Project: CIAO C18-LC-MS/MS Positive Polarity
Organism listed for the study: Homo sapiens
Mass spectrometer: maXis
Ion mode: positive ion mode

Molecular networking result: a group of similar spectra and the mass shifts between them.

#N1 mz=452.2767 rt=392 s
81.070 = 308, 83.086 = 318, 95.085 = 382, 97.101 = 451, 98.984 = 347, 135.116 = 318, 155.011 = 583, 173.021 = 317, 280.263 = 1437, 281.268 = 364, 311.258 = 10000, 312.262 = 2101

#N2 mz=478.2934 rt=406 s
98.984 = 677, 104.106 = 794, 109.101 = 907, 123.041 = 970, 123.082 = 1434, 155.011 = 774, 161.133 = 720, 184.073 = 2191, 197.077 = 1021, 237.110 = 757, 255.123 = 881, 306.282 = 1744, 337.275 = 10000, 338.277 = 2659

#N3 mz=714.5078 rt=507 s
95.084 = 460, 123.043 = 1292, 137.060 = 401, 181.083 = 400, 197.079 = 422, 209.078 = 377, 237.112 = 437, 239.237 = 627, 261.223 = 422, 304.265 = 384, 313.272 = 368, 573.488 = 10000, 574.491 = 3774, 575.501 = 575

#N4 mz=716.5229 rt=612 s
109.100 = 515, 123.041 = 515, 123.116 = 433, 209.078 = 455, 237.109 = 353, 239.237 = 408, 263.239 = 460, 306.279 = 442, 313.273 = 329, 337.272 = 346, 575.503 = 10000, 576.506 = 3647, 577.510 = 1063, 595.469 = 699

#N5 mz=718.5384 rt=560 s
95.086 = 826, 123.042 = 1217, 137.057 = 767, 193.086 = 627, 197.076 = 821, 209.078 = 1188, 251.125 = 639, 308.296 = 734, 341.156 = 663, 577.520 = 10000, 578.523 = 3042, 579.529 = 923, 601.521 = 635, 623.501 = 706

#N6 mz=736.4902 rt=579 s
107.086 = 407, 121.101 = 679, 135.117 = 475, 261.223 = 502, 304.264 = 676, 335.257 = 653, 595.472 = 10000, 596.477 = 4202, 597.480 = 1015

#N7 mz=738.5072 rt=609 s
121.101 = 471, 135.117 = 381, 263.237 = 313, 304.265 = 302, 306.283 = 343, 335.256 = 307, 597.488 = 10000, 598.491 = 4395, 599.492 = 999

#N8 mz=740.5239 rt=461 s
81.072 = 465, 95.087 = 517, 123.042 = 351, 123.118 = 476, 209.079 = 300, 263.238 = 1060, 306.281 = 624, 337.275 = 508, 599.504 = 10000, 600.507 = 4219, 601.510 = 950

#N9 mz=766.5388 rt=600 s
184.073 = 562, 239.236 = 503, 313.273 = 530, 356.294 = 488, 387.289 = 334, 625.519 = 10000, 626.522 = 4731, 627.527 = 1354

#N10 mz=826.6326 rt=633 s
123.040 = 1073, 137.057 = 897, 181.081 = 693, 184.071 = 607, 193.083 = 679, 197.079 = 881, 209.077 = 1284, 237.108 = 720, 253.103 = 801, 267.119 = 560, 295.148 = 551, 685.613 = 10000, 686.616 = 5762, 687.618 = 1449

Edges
N7 vs N6: delta m/z 2.017, +H2
N8 vs N7: delta m/z 2.017, +H2
N7 vs N3: delta m/z 23.999, +C2
N7 vs N1: delta m/z 286.230, +C20H30O
N4 vs N3: delta m/z 2.015, +H2
N5 vs N3: delta m/z 4.031, +H4
N10 vs N3: delta m/z 112.125, +C8H16
N2 vs N1: delta m/z 26.017, +C2H2
N9 vs N4: delta m/z 50.016, +C4H2

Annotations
N7: Fragments are those of a phosphatidylethanolamine. Mass fits PE 36:5, C41H72NO8P, as [M+H]+. Sum composition; the individual chains are not resolved.
N6: Level 3: PE 36:6 | C41H70NO8P | [M+H]+. Only the total of carbons and double bonds is known.
N8: Lipid: PE 36:4 (C41H74NO8P, [M+H]+). Sum composition; the individual chains are not resolved.
N3: PE 34:3, C39H72NO8P, [M+H]+; phosphatidylethanolamine by its class-specific fragments.
N1: LPE 16:1, C21H42NO7P, [M+H]+; lysophosphatidylethanolamine by its class-specific fragments. Double-bond position and branching are not determined.
N4: Lipid: PE 34:2 (C39H74NO8P, [M+H]+).
N5: Level 3: PE 34:1 | C39H76NO8P | [M+H]+.
N10: The ion is C47H89NO8P+. Likely class: Glycerophospholipids. Estimated probability 0.93.
N2: The ion is C23H45NO7P+. Likely class: Glycerophospholipids.
N9: The ion is C43H77NO8P+. Likely class: Glycerophospholipids.
